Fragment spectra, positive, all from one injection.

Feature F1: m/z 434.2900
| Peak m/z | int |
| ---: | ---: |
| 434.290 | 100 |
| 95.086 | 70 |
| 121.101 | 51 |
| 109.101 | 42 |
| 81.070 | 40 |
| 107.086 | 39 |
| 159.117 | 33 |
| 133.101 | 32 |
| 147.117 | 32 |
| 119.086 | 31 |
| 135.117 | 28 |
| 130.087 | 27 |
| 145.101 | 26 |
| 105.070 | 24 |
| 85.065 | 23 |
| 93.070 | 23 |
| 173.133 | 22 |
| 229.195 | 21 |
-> Composition C25H40NO5+; not identified further. It comes off at 224 s.
Assigned peaks: 81.070: C6H9+; 85.065: C5H9O+; 93.070: C7H9+; 95.086: C7H11+; 105.070: C8H9+; 107.086: C8H11+; 109.101: C8H13+; 119.086: C9H11+; 121.101: C9H13+; 130.087: C6H12NO2+; 133.101: C10H13+; 135.117: C10H15+; 145.101: C11H13+; 147.117: C11H15+; 159.117: C12H15+; 173.133: C13H17+; 229.195: C17H25+; 434.290: C25H40NO5+ (precursor)

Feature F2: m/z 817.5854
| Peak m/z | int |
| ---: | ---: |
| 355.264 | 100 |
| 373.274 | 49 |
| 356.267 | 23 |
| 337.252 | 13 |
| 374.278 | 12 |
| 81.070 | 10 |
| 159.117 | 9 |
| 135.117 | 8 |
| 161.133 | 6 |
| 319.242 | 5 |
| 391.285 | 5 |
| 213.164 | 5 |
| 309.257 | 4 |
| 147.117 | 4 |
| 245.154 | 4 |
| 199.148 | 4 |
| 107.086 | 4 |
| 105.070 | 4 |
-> Composition C48H81O10+; not identified further. It comes off at 226 s.
Assigned peaks: 81.070: C6H9+; 135.117: C10H15+; 147.117: C11H15+; 159.117: C12H15+; 161.133: C12H17+; 213.164: C16H21+; 309.257: C23H33+; 319.242: C24H31+; 337.252: C24H33O+; 355.264: C24H35O2+; 373.274: C24H37O3+; 391.285: C24H39O4+
Chance of each structure for C24H40O5 [2M+H]+: cholic acid, CC(CCC(=O)O)C1CCC2C3C(O)CC4CC(O)CCC4(C)C3CC(O)C12C: 0.30; none of these: 0.70

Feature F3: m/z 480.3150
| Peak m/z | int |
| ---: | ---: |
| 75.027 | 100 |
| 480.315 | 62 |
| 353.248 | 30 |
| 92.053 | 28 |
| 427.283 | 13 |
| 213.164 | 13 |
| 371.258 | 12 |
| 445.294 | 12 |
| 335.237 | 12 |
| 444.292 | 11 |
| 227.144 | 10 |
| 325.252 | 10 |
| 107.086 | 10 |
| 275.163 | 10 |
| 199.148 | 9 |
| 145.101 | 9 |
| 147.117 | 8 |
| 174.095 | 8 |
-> Level 3: related to the [M+H]+ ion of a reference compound, CSCCNC1CCC2(C)C(C1)CC(O)C1C2CC(O)C2(C)C(C(C)CCC(=O)O)CCC12, with -H2 (-2.0157 Da). Ion C27H46NO4S+, neutral C27H45NO4S. The scaffold is a hypothesis. It comes off at 227 s.
Assigned peaks: 75.027: C3H7S+; 92.053: C3H10NS+; 107.086: C8H11+; 145.101: C11H13+; 147.117: C11H15+; 199.148: C15H19+; 213.164: C16H21+; 227.144: C16H19O+; 335.237: C24H31O+; 353.248: C24H33O2+; 444.292: C27H42NO2S+ loss of 2 H2O; 480.315: C27H46NO4S+ (precursor)

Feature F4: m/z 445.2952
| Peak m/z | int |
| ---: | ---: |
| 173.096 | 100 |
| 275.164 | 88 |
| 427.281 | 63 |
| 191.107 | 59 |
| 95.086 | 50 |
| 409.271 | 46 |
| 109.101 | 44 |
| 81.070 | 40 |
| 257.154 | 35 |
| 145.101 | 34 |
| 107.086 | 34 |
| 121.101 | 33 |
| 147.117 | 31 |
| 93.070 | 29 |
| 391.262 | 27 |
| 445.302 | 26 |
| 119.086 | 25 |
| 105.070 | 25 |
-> Composition C27H41O5+; not identified further. It comes off at 228 s.
Assigned peaks: 81.070: C6H9+; 93.070: C7H9+; 95.086: C7H11+; 105.070: C8H9+; 107.086: C8H11+; 109.101: C8H13+; 119.086: C9H11+; 121.101: C9H13+; 145.101: C11H13+; 147.117: C11H15+; 173.096: C12H13O+; 191.107: C12H15O2+; 257.154: C17H21O2+; 275.164: C17H23O3+; 391.262: C27H35O2+ loss of 3 H2O

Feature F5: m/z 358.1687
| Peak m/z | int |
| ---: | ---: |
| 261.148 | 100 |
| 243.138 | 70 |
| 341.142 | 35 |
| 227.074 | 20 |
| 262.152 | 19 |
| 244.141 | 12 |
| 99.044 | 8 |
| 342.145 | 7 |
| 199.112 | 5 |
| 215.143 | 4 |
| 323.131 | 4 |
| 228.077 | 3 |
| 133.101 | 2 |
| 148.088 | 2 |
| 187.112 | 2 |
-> Ion C17H28NO5S+, likely [M+NH4]+ of C17H24O5S; structure open. It comes off at 229 s.
Assigned peaks: 99.044: C5H7O2+; 199.112: C14H15O+; 215.143: C15H19O+; 227.074: C11H15O3S+; 243.138: C16H19O2+; 261.148: C16H21O3+ loss of CH7NO2S; 323.131: C17H23O4S+ loss of H2O + NH3; 341.142: C17H25O5S+ loss of NH3

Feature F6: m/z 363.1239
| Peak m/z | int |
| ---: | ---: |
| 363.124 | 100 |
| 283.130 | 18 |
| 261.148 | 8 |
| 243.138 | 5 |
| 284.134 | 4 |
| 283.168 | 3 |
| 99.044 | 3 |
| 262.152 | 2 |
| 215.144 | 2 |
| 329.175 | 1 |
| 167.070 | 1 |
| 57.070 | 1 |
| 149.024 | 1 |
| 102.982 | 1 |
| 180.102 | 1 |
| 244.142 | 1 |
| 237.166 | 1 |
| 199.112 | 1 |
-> Ion C17H24NaO5S+, likely [M+Na]+ of C17H24O5S; structure open. Another ion of the same compound would help confirm this. It comes off at 229 s.
Assigned peaks: 57.070: C4H9+; 99.044: C5H7O2+; 102.982: CH4NaO2S+; 149.024: C8H5O3+; 167.070: C9H11O3+; 215.144: C15H19O+; 261.148: C16H21O3+; 283.130: C16H20NaO3+ loss of CH4O2S; 283.168: C17H24NaO2+ loss of SO3; 363.124: C17H24NaO5S+ (precursor)

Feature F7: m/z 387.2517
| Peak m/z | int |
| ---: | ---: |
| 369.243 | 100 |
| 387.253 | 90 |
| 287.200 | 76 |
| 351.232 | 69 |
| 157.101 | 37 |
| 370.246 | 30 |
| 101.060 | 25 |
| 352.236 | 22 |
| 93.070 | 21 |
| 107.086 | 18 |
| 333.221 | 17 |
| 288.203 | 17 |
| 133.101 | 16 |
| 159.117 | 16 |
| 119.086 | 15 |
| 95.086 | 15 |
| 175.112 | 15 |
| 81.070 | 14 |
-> Composition C24H35O4+; not identified further. It comes off at 229 s.
Assigned peaks: 81.070: C6H9+; 93.070: C7H9+; 95.086: C7H11+; 101.060: C5H9O2+; 107.086: C8H11+; 119.086: C9H11+; 133.101: C10H13+; 157.101: C12H13+; 159.117: C12H15+; 175.112: C12H15O+; 287.200: C19H27O2+; 333.221: C24H29O+ loss of 3 H2O; 351.232: C24H31O2+ loss of 2 H2O; 369.243: C24H33O3+ loss of H2O; 387.253: C24H35O4+ (precursor)

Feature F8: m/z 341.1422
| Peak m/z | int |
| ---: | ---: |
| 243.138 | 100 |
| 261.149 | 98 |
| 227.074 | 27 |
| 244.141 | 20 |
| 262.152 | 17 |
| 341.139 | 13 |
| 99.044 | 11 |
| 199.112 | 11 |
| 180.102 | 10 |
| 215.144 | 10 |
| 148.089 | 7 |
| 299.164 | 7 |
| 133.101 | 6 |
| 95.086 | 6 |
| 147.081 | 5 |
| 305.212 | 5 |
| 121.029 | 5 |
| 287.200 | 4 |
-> Composition C17H25O5S+; not identified further. Another ion of the same compound would help confirm this. It comes off at 230 s.
Assigned peaks: 95.086: C7H11+; 99.044: C5H7O2+; 121.029: C7H5O2+; 133.101: C10H13+; 147.081: C10H11O+; 199.112: C14H15O+; 215.144: C15H19O+; 227.074: C11H15O3S+; 243.138: C16H19O2+ loss of CH6O3S; 261.149: C16H21O3+ loss of CH4O2S; 341.139: C17H25O5S+ (precursor)

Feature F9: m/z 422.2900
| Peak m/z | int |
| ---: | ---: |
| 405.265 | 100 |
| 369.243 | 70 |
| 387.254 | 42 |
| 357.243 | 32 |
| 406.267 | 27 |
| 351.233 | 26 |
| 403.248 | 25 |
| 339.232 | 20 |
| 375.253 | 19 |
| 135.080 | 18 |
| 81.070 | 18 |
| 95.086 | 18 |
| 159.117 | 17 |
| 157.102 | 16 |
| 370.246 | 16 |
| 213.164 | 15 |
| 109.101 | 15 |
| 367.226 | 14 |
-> Ion C24H40NO5+, likely [M+NH4]+ of C24H36O5; structure open. It comes off at 232 s.
Assigned peaks: 81.070: C6H9+; 95.086: C7H11+; 109.101: C8H13+; 135.080: C9H11O+; 157.102: C12H13+; 159.117: C12H15+; 213.164: C16H21+; 339.232: C23H31O2+ loss of CH9NO3; 351.233: C24H31O2+ loss of H9NO3; 357.243: C23H33O3+ loss of CH7NO2; 369.243: C24H33O3+ loss of 2 H2O + NH3; 375.253: C23H35O4+ loss of CH5NO; 387.254: C24H35O4+ loss of H2O + NH3; 405.265: C24H37O5+ loss of NH3

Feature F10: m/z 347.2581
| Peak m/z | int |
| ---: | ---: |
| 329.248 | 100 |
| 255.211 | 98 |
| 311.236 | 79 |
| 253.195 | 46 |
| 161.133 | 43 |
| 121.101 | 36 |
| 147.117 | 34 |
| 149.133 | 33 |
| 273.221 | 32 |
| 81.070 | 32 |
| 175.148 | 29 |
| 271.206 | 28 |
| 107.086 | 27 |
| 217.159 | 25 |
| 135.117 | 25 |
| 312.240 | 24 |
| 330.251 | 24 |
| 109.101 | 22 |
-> Composition C22H35O3+; not identified further. Likely class: Steroids and steroid derivatives. It comes off at 232 s.
Assigned peaks: 81.070: C6H9+; 107.086: C8H11+; 109.101: C8H13+; 121.101: C9H13+; 135.117: C10H15+; 147.117: C11H15+; 149.133: C11H17+; 161.133: C12H17+; 175.148: C13H19+; 217.159: C15H21O+; 253.195: C19H25+ loss of C3H10O3; 255.211: C19H27+ loss of C3H8O3; 271.206: C19H27O+ loss of C3H8O2; 273.221: C19H29O+ loss of C3H6O2; 311.236: C22H31O+ loss of 2 H2O; 329.248: C22H33O2+ loss of H2O
Chance of each structure: CC1C(=O)OC2CC3C4CCC5CC(O)CCC5(C)C4CCC3(C)C21 as [M+H]+: 0.13; Dinordeoxycholic acid, CC(C(=O)O)C1CCC2C3CCC4CC(O)CCC4(C)C3CC(O)C12C as [M+H-H2O]+: 0.06; Bis-nor-chenodeoxycholic-acid, CC(C(=O)O)C1CCC2C3C(O)CC4CC(O)CCC4(C)C3CCC12C as [M+H-H2O]+: 0.04; none of these: 0.77

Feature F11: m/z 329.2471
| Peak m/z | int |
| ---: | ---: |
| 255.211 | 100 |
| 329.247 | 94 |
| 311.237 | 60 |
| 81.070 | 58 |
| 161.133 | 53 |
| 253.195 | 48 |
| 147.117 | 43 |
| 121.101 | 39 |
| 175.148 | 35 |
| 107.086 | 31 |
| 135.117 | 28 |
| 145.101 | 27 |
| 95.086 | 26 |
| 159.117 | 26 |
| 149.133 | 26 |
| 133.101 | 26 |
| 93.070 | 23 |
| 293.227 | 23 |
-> Composition C22H33O2+; not identified further. May be an in-source fragment of F10. It comes off at 233 s.
Assigned peaks: 81.070: C6H9+; 93.070: C7H9+; 95.086: C7H11+; 107.086: C8H11+; 121.101: C9H13+; 133.101: C10H13+; 135.117: C10H15+; 145.101: C11H13+; 147.117: C11H15+; 149.133: C11H17+; 159.117: C12H15+; 161.133: C12H17+; 175.148: C13H19+; 253.195: C19H25+ loss of C3H8O2; 255.211: C19H27+ loss of C3H6O2; 293.227: C22H29+ loss of 2 H2O; 311.237: C22H31O+ loss of H2O; 329.247: C22H33O2+ (precursor)

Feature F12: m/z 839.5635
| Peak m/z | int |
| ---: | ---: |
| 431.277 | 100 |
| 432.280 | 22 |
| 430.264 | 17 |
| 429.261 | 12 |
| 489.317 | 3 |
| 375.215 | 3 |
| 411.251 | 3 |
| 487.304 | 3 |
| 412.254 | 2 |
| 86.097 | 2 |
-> Composition C48H80NaO10+; not identified further. Likely class: Steroids and steroid derivatives. It comes off at 234 s.

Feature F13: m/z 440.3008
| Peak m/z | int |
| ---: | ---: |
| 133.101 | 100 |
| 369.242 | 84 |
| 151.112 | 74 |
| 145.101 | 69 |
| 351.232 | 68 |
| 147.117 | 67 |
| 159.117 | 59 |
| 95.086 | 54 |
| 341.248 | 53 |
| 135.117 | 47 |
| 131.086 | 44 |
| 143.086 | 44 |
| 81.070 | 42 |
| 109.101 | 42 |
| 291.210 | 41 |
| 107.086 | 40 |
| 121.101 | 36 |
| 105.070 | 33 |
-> Ion C24H42NO6+, likely [M+NH4]+ of C24H38O6; structure open. It comes off at 236 s.
Assigned peaks: 81.070: C6H9+; 95.086: C7H11+; 105.070: C8H9+; 107.086: C8H11+; 109.101: C8H13+; 121.101: C9H13+; 131.086: C10H11+; 133.101: C10H13+; 135.117: C10H15+; 143.086: C11H11+; 145.101: C11H13+; 147.117: C11H15+; 151.112: C10H15O+; 159.117: C12H15+; 291.210: C22H27+; 341.248: C23H33O2+ loss of CH9NO4; 351.232: C24H31O2+ loss of H11NO4; 369.242: C24H33O3+ loss of H9NO3

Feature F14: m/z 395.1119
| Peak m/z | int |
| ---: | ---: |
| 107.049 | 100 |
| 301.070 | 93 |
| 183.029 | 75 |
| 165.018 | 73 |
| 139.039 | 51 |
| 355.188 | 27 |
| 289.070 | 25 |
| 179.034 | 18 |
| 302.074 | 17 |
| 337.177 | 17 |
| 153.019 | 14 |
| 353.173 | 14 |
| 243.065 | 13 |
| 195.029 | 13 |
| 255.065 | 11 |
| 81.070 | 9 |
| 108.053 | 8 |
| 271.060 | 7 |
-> Ion C22H19O7+, likely [M+H]+ of C22H18O7; structure open. It comes off at 237 s.
Assigned peaks: 81.070: C6H9+; 107.049: C7H7O+; 139.039: C7H7O3+; 153.019: C7H5O4+; 165.018: C8H5O4+; 179.034: C9H7O4+; 183.029: C8H7O5+; 195.029: C9H7O5+; 243.065: C14H11O4+; 255.065: C15H11O4+; 271.060: C15H11O5+; 289.070: C15H13O6+; 301.070: C16H13O6+ loss of C6H6O

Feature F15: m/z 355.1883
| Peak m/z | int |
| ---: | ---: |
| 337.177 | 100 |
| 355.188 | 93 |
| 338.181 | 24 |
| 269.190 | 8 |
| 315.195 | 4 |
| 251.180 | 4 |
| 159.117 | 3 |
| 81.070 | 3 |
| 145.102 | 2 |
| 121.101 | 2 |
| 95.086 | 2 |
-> Ion C20H28NaO4+, likely [M+Na]+ of C20H28O4; structure open. Likely class: Prenol lipids. It comes off at 239 s.
Assigned peaks: 269.190: C19H25O+ loss of CH3NaO3; 337.177: C20H26NaO3+ loss of H2O; 355.188: C20H28NaO4+ (precursor)

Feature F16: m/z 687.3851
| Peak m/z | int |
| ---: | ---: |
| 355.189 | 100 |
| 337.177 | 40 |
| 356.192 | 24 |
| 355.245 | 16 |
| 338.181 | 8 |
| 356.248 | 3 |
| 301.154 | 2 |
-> Composition C40H56NaO8+; not identified further. It comes off at 240 s.
Assigned peaks: 337.177: C20H26NaO3+; 355.245: C18H36NaO5+

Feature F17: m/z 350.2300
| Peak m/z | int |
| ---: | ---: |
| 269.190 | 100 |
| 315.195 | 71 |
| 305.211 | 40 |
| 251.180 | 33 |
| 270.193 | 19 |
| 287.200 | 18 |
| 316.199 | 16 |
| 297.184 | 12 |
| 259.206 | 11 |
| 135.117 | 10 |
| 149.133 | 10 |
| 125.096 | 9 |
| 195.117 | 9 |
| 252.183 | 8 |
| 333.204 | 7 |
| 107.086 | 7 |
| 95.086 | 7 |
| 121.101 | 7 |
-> Ion C20H32NO4+, likely [M+NH4]+ of C20H28O4; structure open. It comes off at 240 s.
Assigned peaks: 95.086: C7H11+; 107.086: C8H11+; 121.101: C9H13+; 125.096: C8H13O+; 135.117: C10H15+; 149.133: C11H17+; 251.180: C19H23+ loss of CH9NO4; 259.206: C18H27O+ loss of C2H5NO3; 269.190: C19H25O+ loss of CH7NO3; 287.200: C19H27O2+ loss of CH5NO2; 297.184: C20H25O2+ loss of 2 H2O + NH3; 305.211: C19H29O3+ loss of CH3NO; 315.195: C20H27O3+ loss of H2O + NH3; 333.204: C20H29O4+ loss of NH3

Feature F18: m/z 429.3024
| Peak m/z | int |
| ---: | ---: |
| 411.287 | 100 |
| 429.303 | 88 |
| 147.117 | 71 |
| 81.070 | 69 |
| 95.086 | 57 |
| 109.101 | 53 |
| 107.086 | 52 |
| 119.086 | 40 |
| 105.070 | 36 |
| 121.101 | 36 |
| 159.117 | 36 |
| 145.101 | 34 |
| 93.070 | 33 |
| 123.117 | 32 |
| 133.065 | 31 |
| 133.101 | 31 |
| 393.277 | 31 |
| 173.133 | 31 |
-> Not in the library, but it fragments like 9-acetyl-17-hydroxy-10,14-dimethyl-20-oxahexacyclo[11.9.0.0<2,10>.0<4,9>.0<14, 19>.0<19,21>]docosane (CC(=O)C12CCCCC1CC1C3CC4OC45CC(O)CCC5(C)C3CCC12C) offset by +42.0106 = +C2H2O. So [M+H]+ of C27H40O4. The link is tentative. It comes off at 241 s.
Assigned peaks: 81.070: C6H9+; 93.070: C7H9+; 95.086: C7H11+; 105.070: C8H9+; 107.086: C8H11+; 109.101: C8H13+; 119.086: C9H11+; 121.101: C9H13+; 133.065: C9H9O+; 133.101: C10H13+; 145.101: C11H13+; 147.117: C11H15+; 159.117: C12H15+; 173.133: C13H17+; 393.277: C27H37O2+ loss of 2 H2O; 411.287: C27H39O3+ loss of H2O; 429.303: C27H41O4+ (precursor)

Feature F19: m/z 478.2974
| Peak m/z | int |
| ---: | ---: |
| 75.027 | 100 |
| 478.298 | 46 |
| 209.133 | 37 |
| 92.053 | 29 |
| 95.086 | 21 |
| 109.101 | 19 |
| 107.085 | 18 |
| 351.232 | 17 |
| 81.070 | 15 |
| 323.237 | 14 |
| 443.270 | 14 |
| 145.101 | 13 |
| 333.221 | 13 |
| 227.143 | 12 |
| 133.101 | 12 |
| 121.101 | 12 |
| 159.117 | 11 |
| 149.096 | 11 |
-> Ion C27H44NO4S+, likely [M+H]+ of C27H43NO4S; structure open. It comes off at 241 s.
Assigned peaks: 75.027: C3H7S+; 81.070: C6H9+; 92.053: C3H10NS+; 95.086: C7H11+; 107.085: C8H11+; 109.101: C8H13+; 121.101: C9H13+; 133.101: C10H13+; 145.101: C11H13+; 149.096: C10H13O+; 159.117: C12H15+; 209.133: C16H17+; 227.143: C16H19O+; 323.237: C23H31O+; 333.221: C24H29O+; 351.232: C24H31O2+; 478.298: C27H44NO4S+ (precursor)
Chance of each structure for C27H43NO4S [M+H]+: CSCCNC(=O)CCC(C)C1CCC2C3C(=O)CC4CC(O)CCC4(C)C3CC(=O)C12C (in silico): 0.15; CSCCNC(=O)CCC(C)C1CCC2C3C(=O)C(=O)C4CC(O)CCC4(C)C3CCC12C (in silico): 0.03; none of these: 0.82

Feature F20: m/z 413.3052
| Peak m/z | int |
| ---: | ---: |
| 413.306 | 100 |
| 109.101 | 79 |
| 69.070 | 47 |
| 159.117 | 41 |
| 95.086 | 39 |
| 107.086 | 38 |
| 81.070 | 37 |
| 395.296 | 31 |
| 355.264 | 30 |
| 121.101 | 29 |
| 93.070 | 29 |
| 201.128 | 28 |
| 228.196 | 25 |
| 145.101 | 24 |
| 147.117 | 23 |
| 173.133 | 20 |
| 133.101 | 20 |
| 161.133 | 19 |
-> Composition C27H41O3+; not identified further. It comes off at 242 s.
Assigned peaks: 69.070: C5H9+; 81.070: C6H9+; 93.070: C7H9+; 95.086: C7H11+; 107.086: C8H11+; 109.101: C8H13+; 121.101: C9H13+; 133.101: C10H13+; 145.101: C11H13+; 147.117: C11H15+; 159.117: C12H15+; 161.133: C12H17+; 173.133: C13H17+; 201.128: C14H17O+; 355.264: C24H35O2+ loss of C3H6O; 395.296: C27H39O2+ loss of H2O; 413.306: C27H41O3+ (precursor)

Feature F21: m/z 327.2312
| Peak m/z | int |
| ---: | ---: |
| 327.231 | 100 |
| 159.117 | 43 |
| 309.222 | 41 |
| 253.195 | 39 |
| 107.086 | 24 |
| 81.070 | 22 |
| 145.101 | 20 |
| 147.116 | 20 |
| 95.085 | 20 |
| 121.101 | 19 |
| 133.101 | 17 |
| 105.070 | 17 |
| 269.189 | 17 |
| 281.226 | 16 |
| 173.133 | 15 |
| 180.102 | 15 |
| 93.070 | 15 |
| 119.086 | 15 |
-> Composition C22H31O2+; not identified further. It comes off at 244 s.
Assigned peaks: 81.070: C6H9+; 93.070: C7H9+; 95.085: C7H11+; 105.070: C8H9+; 107.086: C8H11+; 119.086: C9H11+; 121.101: C9H13+; 133.101: C10H13+; 145.101: C11H13+; 147.116: C11H15+; 159.117: C12H15+; 173.133: C13H17+; 253.195: C19H25+ loss of C3H6O2; 269.189: C19H25O+ loss of C3H6O; 281.226: C21H29+ loss of CH2O2; 309.222: C22H29O+ loss of H2O; 327.231: C22H31O2+ (precursor)

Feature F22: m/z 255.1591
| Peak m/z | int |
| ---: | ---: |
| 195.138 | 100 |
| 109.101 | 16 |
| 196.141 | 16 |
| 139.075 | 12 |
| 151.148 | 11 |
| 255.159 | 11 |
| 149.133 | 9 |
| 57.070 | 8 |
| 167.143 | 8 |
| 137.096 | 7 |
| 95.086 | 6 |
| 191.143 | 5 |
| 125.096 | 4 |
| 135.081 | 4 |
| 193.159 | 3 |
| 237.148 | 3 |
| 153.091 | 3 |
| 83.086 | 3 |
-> Ion C14H23O4+, likely [M+H]+ of C14H22O4; structure open. It comes off at 250 s.
Assigned peaks: 57.070: C4H9+; 95.086: C7H11+; 109.101: C8H13+; 125.096: C8H13O+; 135.081: C9H11O+; 137.096: C9H13O+; 139.075: C8H11O2+; 149.133: C11H17+; 151.148: C11H19+; 167.143: C11H19O+ loss of C3H4O3; 191.143: C13H19O+ loss of CH2O2 + H2O; 195.138: C12H19O2+ loss of C2H4O2; 255.159: C14H23O4+ (precursor)

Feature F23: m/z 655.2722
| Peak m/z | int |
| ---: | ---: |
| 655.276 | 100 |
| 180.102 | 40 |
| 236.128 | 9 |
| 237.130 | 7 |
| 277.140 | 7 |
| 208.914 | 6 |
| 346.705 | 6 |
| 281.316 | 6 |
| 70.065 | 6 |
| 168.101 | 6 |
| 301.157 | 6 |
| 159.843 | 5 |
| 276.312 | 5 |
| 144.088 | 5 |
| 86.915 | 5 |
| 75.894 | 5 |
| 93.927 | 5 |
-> No annotation. It comes off at 250 s.

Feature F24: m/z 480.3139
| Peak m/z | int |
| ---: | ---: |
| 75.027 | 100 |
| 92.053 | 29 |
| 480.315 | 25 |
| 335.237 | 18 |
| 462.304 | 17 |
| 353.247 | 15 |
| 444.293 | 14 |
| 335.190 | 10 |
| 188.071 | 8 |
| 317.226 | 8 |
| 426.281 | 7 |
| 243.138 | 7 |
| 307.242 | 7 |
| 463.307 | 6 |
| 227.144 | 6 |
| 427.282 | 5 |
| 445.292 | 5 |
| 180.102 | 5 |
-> Composition C27H46NO4S+; not identified further. It comes off at 251 s.
Assigned peaks: 75.027: C3H7S+; 92.053: C3H10NS+; 180.102: C10H14NO2+; 188.071: C11H10NO2+; 227.144: C16H19O+; 243.138: C16H19O2+; 317.226: C24H29+; 335.190: C19H29NO2S+•; 335.237: C24H31O+; 353.247: C24H33O2+; 426.281: C27H40NOS+ loss of 3 H2O; 444.293: C27H42NO2S+ loss of 2 H2O; 462.304: C27H44NO3S+ loss of H2O; 480.315: C27H46NO4S+ (precursor)

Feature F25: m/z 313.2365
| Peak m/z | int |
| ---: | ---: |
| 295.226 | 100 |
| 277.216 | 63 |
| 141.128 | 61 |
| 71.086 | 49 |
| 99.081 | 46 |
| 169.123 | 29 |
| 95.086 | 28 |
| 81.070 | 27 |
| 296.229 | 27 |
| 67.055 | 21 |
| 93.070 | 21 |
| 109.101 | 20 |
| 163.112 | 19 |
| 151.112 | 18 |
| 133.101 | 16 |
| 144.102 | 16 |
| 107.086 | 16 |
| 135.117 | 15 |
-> Composition C18H33O4+; not identified further. It comes off at 251 s.
Assigned peaks: 67.055: C5H7+; 71.086: C5H11+; 81.070: C6H9+; 93.070: C7H9+; 95.086: C7H11+; 99.081: C6H11O+; 107.086: C8H11+; 109.101: C8H13+; 133.101: C10H13+; 135.117: C10H15+; 141.128: C9H17O+; 151.112: C10H15O+; 163.112: C11H15O+; 169.123: C10H17O2+; 277.216: C18H29O2+ loss of 2 H2O; 295.226: C18H31O3+ loss of H2O

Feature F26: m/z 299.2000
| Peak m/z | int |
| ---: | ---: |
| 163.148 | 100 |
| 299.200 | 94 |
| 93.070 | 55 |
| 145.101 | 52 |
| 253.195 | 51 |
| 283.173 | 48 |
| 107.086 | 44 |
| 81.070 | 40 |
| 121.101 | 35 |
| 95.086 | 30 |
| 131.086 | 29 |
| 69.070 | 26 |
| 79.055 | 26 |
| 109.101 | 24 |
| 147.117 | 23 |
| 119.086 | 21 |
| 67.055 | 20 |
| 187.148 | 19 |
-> Composition C20H27O2+; not identified further. It comes off at 252 s.
Assigned peaks: 67.055: C5H7+; 69.070: C5H9+; 79.055: C6H7+; 81.070: C6H9+; 93.070: C7H9+; 95.086: C7H11+; 107.086: C8H11+; 109.101: C8H13+; 119.086: C9H11+; 121.101: C9H13+; 131.086: C10H11+; 145.101: C11H13+; 147.117: C11H15+; 163.148: C12H19+; 187.148: C14H19+; 253.195: C19H25+ loss of CH2O2; 299.200: C20H27O2+ (precursor)

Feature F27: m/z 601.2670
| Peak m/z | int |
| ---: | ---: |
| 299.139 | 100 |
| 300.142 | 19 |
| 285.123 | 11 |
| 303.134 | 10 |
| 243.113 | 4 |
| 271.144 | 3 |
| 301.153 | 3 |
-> Composition C33H37N4O7+; not identified further. Likely class: Tetrapyrroles and derivatives. It comes off at 253 s.
Assigned peaks: 285.123: C16H17N2O3+; 299.139: C17H19N2O3+; 303.134: C16H19N2O4+

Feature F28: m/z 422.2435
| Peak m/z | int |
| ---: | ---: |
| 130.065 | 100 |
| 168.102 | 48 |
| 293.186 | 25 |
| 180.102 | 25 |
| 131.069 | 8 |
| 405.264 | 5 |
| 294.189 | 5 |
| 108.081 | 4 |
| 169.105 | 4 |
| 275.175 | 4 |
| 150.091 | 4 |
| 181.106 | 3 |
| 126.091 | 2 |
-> Ion C25H32N3O3+, likely [M+H]+ of C25H31N3O3; structure open. It comes off at 254 s.
Assigned peaks: 108.081: C7H10N+; 130.065: C9H8N+; 168.102: C9H14NO2+; 180.102: C10H14NO2+; 293.186: C16H25N2O3+

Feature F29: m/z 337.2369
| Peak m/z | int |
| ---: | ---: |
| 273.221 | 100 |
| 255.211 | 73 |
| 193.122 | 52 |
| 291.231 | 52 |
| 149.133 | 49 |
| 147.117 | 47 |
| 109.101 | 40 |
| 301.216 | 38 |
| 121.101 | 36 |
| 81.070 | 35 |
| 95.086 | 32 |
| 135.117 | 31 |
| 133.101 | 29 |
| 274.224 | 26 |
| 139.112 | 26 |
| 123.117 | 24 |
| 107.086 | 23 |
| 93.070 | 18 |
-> Ion C20H33O4+, likely [M+H]+ of C20H32O4; structure open. It comes off at 254 s.
Assigned peaks: 81.070: C6H9+; 93.070: C7H9+; 95.086: C7H11+; 107.086: C8H11+; 109.101: C8H13+; 121.101: C9H13+; 123.117: C9H15+; 133.101: C10H13+; 135.117: C10H15+; 139.112: C9H15O+; 147.117: C11H15+; 149.133: C11H17+; 193.122: C12H17O2+; 255.211: C19H27+ loss of CH6O4; 273.221: C19H29O+ loss of CH2O2 + H2O; 291.231: C19H31O2+ loss of CH2O2; 301.216: C20H29O2+ loss of 2 H2O

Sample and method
Organism: Rattus norvegicus
Mass spectrometer: Q Exactive
Run details: material: feces
Title: ONR RatStudy
Keywords: Sleep Deprivation
Repository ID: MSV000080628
